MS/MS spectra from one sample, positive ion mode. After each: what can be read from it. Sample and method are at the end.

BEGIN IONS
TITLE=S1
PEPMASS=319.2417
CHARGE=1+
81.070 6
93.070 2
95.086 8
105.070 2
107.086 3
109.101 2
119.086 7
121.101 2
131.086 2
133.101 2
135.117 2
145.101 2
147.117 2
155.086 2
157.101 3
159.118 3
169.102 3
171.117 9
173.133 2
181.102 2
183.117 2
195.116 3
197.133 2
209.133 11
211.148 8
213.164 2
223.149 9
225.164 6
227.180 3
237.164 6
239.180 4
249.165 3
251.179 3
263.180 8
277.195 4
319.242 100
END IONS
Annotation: The ion is C24H31+. Confidence 0.90. Observed at 324 s.

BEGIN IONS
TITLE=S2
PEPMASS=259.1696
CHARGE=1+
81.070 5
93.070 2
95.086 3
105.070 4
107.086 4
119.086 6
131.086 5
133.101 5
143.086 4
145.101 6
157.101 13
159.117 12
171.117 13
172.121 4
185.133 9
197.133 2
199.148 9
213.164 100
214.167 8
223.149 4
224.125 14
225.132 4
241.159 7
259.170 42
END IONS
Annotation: Main product ions: 213.164 C16H21+, 171.117 C13H15+, 157.101 C12H13+. The ion is C17H23O2+. Confidence 1.00. Observed at 325 s.
Structure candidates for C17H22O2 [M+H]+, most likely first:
C=C1CCC2C(OC(=O)C23CC3C)C2C(=C)CCC12 (10%)
not listed (90%)

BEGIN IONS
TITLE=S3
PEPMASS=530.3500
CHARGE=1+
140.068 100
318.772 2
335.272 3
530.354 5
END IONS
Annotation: No confident match or formula. Observed at 326 s.

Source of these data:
Organism: Rattus norvegicus
Mass spectrometer: Q Exactive
Preparation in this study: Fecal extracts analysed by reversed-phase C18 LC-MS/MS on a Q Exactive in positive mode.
Sample: setting: chronic disruption of rhythms; material: feces; treatment: prebiotic diet
Dataset: ONR Primary - Rat - fecal
